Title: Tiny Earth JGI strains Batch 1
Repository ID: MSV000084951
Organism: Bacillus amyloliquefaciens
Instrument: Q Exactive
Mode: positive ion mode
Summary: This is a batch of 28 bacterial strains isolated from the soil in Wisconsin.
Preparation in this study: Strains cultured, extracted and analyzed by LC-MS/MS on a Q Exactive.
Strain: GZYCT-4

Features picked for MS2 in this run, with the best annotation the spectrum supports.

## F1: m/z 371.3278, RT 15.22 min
73.048 21
84.082 100 C5H10N+
91.058 31
112.076 22 C6H10NO+
129.103 91 C6H13N2O+
130.087 52 C6H12NO2+
147.113 22 C6H15N2O2+
285.010 28
355.070 20
371.328 71 C21H43N2O3+ (precursor)
Call: [M+H]+ of C21H42N2O3; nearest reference CCCCCCCCCCCCCCC(=O)NC(CCCCN)C(=O)O, or a close isomer. The spectrum does not place double bonds or branches.

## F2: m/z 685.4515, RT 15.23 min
72.082 29 C4H10N+
86.097 100 C5H12N+
199.181 61 C11H23N2O+
201.124 32 C9H17N2O3+
215.103 12 C9H15N2O4+
227.176 56 C12H23N2O2+
229.118 21 C10H17N2O4+
328.187 22 C15H26N3O5+
441.271 24 C21H37N4O6+
685.452 25 C33H61N6O9+ (precursor)
Call: Likely formula C33H60N6O9 ([M+H]+, ion C33H61N6O9+). Class: Carboxylic acids and derivatives.

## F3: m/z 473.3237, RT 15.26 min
84.045 41 C4H6NO+
86.097 12 C5H12N+
102.056 100 C4H8NO2+
130.050 6 C5H8NO3+
132.102 11 C6H14NO2+
177.165 8 C13H21+
197.129 5 C10H17N2O2+
212.201 31 C13H26NO+
314.233 18 C17H32NO4+ (loss of C7H13NO3)
342.228 17 C18H32NO5+ (loss of C6H13NO2)
Call: Likely formula C24H44N2O7 ([M+H]+, ion C24H45N2O7+). Class: Carboxylic acids and derivatives.
Possible structures for C24H44N2O7 [M+H]+ (probability): CCCCCCCCCCC(O)CC(=O)NC(CCC(=O)O)C(=O)NC(CC(C)C)C(=O)O (in silico): 6%; CCCCCCCCCCC(O)CC(=O)NC(CCC(=O)O)C(=O)NC(C(=O)O)C(C)CC (in silico): 4%; other: 90%

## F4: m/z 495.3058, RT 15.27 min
152.032 5 C5H7NNaO3+
253.178 6 C13H26NaO3+
364.210 13 C18H31NNaO5+ (loss of C6H13NO2)
382.221 100 C18H33NNaO6+ (loss of C6H11NO)
495.305 88 C24H44N2NaO7+ (precursor)
Call: Likely formula C24H44N2O7 ([M+Na]+, ion C24H44N2NaO7+). Class: Carboxylic acids and derivatives. This ion alone may not settle the call.

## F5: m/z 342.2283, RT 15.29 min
56.050 4 C3H6N+
84.045 49 C4H6NO+
102.056 100 C4H8NO2+
195.175 6 C13H23O+ (loss of C5H9NO4)
212.201 17 C13H26NO+ (loss of C5H6O4)
314.232 4
Call: The ion is C18H32NO5+. Class: Carboxylic acids and derivatives.

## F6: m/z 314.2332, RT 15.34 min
69.071 11 C5H9+
83.086 7 C6H11+
84.045 79 C4H6NO+
86.061 5
93.071 6 C7H9+
95.086 5 C7H11+
102.056 100 C4H8NO2+
177.164 12 C13H21+ (loss of C4H11NO4)
195.175 7 C13H23O+ (loss of C4H9NO3)
212.201 26 C13H26NO+ (loss of C4H6O3)
Call: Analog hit: 3-hydroxytridecanoyl glutamic acid | CCCCCCCCCCC(O)CC(=O)NC(CCC(=O)O)C(=O)O | [M+H]+ | delta -46.0055 | -CH2O2. That gives C17H31NO4 ([M+H]+). The link is tentative.

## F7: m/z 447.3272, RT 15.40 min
93.071 30 C7H9+
95.086 33 C7H11+
105.071 19 C8H9+
121.102 20 C9H13+
133.102 20 C10H13+
135.117 21 C10H15+
145.101 31 C11H13+
147.117 21 C11H15+
159.117 19 C12H15+
447.326 100 C31H43O2+ (precursor)
Call: Precursor ion composition C31H43O2+; no structure assigned.

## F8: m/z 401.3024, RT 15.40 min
83.086 4 C6H11+
86.097 100 C5H12N+
132.102 77 C6H14NO2+
143.118 20 C7H15N2O+
189.124 20 C8H17N2O3+
195.175 18 C13H23O+
224.201 20 C14H26NO+ (loss of C7H15NO4)
242.212 23 C14H28NO2+ (loss of C7H13NO3)
270.207 38 C15H28NO3+ (loss of C6H13NO2)
Call: Likely formula C21H40N2O5 ([M+H]+, ion C21H41N2O5+). Class: Carboxylic acids and derivatives.

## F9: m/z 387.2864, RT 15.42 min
84.045 30 C4H6NO+
101.071 12 C4H9N2O+
115.087 14 C5H11N2O+
129.066 16 C5H9N2O2+
130.050 100 C5H8NO3+
147.077 26 C5H11N2O3+
240.233 9 C15H30NO+ (loss of C5H9NO4)
258.243 6 C15H32NO2+ (loss of C5H7NO3)
352.250 6 C20H34NO4+ (loss of H2O + NH3)
387.286 9 C20H39N2O5+ (precursor)
Call: Likely formula C20H38N2O5 ([M+H]+, ion C20H39N2O5+).

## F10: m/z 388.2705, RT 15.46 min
69.071 5 C5H9+
83.086 6 C6H11+
84.045 43 C4H6NO+
97.102 5 C7H13+
102.056 38 C4H8NO2+
130.050 100 C5H8NO3+
135.117 5 C10H15+
148.061 93 C5H10NO4+
370.260 15 C20H36NO5+ (loss of H2O)
388.270 6 C20H38NO6+ (precursor)
Call: Likely formula C20H37NO6 ([M+H]+, ion C20H38NO6+). Class: Carboxylic acids and derivatives.

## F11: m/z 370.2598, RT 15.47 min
69.071 9 C5H9+
81.071 10 C6H9+
83.086 11 C6H11+
84.045 44 C4H6NO+
102.056 46 C4H8NO2+
130.050 92 C5H8NO3+
148.061 100 C5H10NO4+
370.260 30 C20H36NO5+ (precursor)
Call: Likely formula C20H35NO5 ([M+H]+, ion C20H36NO5+). Class: Carboxylic acids and derivatives.

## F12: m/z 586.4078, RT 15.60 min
84.045 19 C4H6NO+
86.097 100 C5H12N+
102.056 44 C4H8NO2+
212.202 23 C13H26NO+
245.187 47 C12H25N2O3+
314.233 13 C17H32NO4+
342.228 39 C18H32NO5+
Call: Likely formula C30H55N3O8 ([M+H]+, ion C30H56N3O8+).

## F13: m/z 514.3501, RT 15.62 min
70.066 100 C4H8N+
104.993 13
187.108 55 C8H15N2O3+
203.103 96 C8H15N2O4+
268.999 4
Call: The ion is C26H48N3O7+. Class: Polypeptides.

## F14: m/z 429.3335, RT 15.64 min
84.082 100 C5H10N+
89.060 5
129.103 17 C6H13N2O+
189.124 7 C8H17N2O3+
306.280 20 C20H36NO+ (loss of C3H9NO4)
324.291 5 C20H38NO2+ (loss of C3H7NO3)
383.157 13
401.168 42
411.322 7 C23H43N2O4+ (loss of H2O)
419.179 13
Call: Likely formula C23H44N2O5 ([M+H]+, ion C23H45N2O5+). Class: Carboxylic acids and derivatives.

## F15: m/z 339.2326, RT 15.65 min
95.086 37 C7H11+
107.086 37 C8H11+
159.117 16 C12H15+ (loss of C11H16O2)
171.117 30 C13H15+ (loss of C10H16O2)
211.149 35 C16H19+ (loss of C7H12O2)
213.164 33 C16H21+ (loss of C7H10O2)
225.165 29 C17H21+ (loss of C6H10O2)
226.172 29 C17H22+•
293.226 26
339.233 100 C23H31O2+ (precursor)
Call: The ion is C23H31O2+.

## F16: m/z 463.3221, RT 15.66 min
81.071 48 C6H9+
93.071 53 C7H9+
95.086 100 C7H11+
105.071 44 C8H9+
107.086 67 C8H11+
121.102 45 C9H13+
133.102 48 C10H13+
145.102 59 C11H13+
159.117 49 C12H15+
185.133 45 C14H17+
Call: Ion formula probably C31H43O3+.

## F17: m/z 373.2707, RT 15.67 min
76.040 82 C2H6NO2+
95.086 8 C7H11+
97.102 10 C7H13+
133.061 100 C4H9N2O3+
135.118 9 C10H15+
223.206 28 C15H27O+ (loss of C4H10N2O4)
252.233 83 C16H30NO+ (loss of C3H7NO4)
270.243 71 C16H32NO2+ (loss of C3H5NO3)
280.228 23 C17H30NO2+ (loss of C2H7NO3)
298.238 92 C17H32NO3+ (loss of C2H5NO2)
Call: Likely formula C19H36N2O5 ([M+H]+, ion C19H37N2O5+). Class: Carboxylic acids and derivatives.

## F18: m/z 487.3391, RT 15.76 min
84.045 43 C4H6NO+
86.097 9 C5H12N+
102.056 100 C4H8NO2+
130.050 4 C5H8NO3+
132.102 8 C6H14NO2+
209.191 5 C14H25O+
226.217 31 C14H28NO+
244.228 4 C14H30NO2+
328.249 18 C18H34NO4+ (loss of C7H13NO3)
356.244 16 C19H34NO5+ (loss of C6H13NO2)
Call: Likely formula C25H46N2O7 ([M+H]+, ion C25H47N2O7+). Class: Carboxylic acids and derivatives.
Possible structures for C25H46N2O7 [M+H]+ (probability): Gageotetrin A, CCC(C)CCCCCCCC(O)CC(=O)NC(CCC(=O)O)C(=O)NC(CC(C)C)C(=O)O: 13%; CCCCCCCCCCCC(O)CC(=O)NC(CCC(=O)O)C(=O)NC(CC(C)C)C(=O)O (in silico): 6%; CCCCCCCCCCCC(O)CC(=O)NC(CCC(=O)O)C(=O)NC(C(=O)O)C(C)CC (in silico): 3%; other: 78%

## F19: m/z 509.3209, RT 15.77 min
170.043 3 C5H9NNaO4+
267.194 4 C14H28NaO3+
378.226 13 C19H33NNaO5+ (loss of C6H13NO2)
396.237 71 C19H35NNaO6+ (loss of C6H11NO)
509.321 100 C25H46N2NaO7+ (precursor)
Call: Likely formula C25H46N2O7 ([M+Na]+, ion C25H46N2NaO7+). Class: Carboxylic acids and derivatives.
Possible structures for C25H46N2O7 [M+Na]+ (probability): Gageotetrin A, CCC(C)CCCCCCCC(O)CC(=O)NC(CCC(=O)O)C(=O)NC(CC(C)C)C(=O)O: 14%; CCCCCCCCCCCC(O)CC(=O)NC(CCC(=O)O)C(=O)NC(C(=O)O)C(C)CC (in silico): 9%; CCCCCCCCCCCC(O)CC(=O)NC(CCC(=O)O)C(=O)NC(CC(C)C)C(=O)O (in silico): 5%; other: 72%

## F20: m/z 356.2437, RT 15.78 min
73.048 4
84.045 59 C4H6NO+
91.058 5
102.056 100 C4H8NO2+
209.190 5 C14H25O+ (loss of C5H9NO4)
226.217 20 C14H28NO+ (loss of C5H6O4)
320.257 5
Call: The ion is C19H34NO5+. Class: Carboxylic acids and derivatives. May be an in-source fragment of F18.
